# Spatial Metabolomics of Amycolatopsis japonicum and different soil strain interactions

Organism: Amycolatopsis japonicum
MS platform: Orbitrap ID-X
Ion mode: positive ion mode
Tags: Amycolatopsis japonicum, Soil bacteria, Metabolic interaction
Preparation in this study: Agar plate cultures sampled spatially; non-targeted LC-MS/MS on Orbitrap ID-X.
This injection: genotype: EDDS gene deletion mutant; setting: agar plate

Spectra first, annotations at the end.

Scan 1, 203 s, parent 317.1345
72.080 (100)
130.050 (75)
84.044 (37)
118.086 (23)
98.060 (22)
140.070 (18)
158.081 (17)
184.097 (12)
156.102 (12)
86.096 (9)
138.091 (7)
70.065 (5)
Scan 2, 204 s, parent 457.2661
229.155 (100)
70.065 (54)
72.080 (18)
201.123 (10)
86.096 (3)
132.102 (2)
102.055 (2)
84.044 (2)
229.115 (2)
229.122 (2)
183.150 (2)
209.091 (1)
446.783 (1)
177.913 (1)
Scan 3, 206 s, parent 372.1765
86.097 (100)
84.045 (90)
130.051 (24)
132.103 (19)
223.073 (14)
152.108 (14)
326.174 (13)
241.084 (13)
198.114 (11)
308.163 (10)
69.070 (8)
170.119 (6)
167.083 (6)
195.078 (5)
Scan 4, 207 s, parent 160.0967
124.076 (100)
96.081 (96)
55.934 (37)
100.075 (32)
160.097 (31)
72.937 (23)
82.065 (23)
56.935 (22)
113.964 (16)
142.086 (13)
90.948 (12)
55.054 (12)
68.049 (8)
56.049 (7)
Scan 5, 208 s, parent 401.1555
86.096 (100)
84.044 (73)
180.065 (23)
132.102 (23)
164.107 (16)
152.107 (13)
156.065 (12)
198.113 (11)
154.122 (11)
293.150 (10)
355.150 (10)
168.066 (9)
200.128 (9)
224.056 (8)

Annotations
1 (317.1345): Best ion formula, uncertain: C13H21N2O7+.
Peak formulas, by exact mass: 70.065 C4H8N+ | 72.080 C4H10N+ | 84.044 C4H6NO+ | 86.096 C5H12N+ | 98.060 C5H8NO+ | 118.086 C5H12NO2+ | 130.050 C5H8NO3+ | 138.091 C8H12NO+ | 140.070 C7H10NO2+ | 156.102 C8H14NO2+ | 158.081 C7H12NO3+ | 184.097 C9H14NO3+
2 (457.2661): Ion formula C21H37N4O7+; adduct and structure open. Class: Polypeptides.
Peak formulas, by exact mass: 70.065 C4H8N+ | 72.080 C4H10N+ | 201.123 C9H17N2O3+ | 229.155 C11H21N2O3+
3 (372.1765): Ion formula C16H26N3O7+; adduct and structure open.
Peak formulas, by exact mass: 69.070 C5H9+ | 84.045 C4H6NO+ | 86.097 C5H12N+ | 130.051 C5H8NO3+ | 132.103 C6H14NO2+ | 223.073 C13H9N3O+• | 241.084 C13H11N3O2+•
4 (160.0967): Likely formula C7H13NO3 ([M+H]+, ion C7H14NO3+).
Peak formulas, by exact mass: 55.054 C4H7+ | 56.049 C3H6N+ | 68.049 C4H6N+ (C3H8O3 lost) | 82.065 C5H8N+ (C2H6O3 lost) | 96.081 C6H10N+ (CH2O2 + H2O lost) | 100.075 C5H10NO+ (C2H4O2 lost) | 124.076 C7H10NO+ (2 H2O lost) | 142.086 C7H12NO2+ (H2O lost) | 160.097 C7H14NO3+ (precursor)
Ranked candidates for C7H13NO3 [M+H]+: 0.06 7-amino-3-oxoheptanoic acid, NCCCCC(=O)CC(=O)O | 0.06 O=C(O)CC(O)C1CCCN1 (in silico) | 0.88 other
5 (401.1555): Best ion formula, uncertain: C17H25N2O9+.
Peak formulas, by exact mass: 84.044 C4H6NO+ | 86.096 C5H12N+ | 132.102 C6H14NO2+ | 152.107 C9H14NO+ | 154.122 C9H16NO+ | 156.065 C7H10NO3+ | 164.107 C10H14NO+ | 168.066 C8H10NO3+ | 180.065 C9H10NO3+ | 198.113 C10H16NO3+ | 200.128 C10H18NO3+ | 224.056 C10H10NO5+ | 355.150 C16H23N2O7+ (CH2O2 lost)
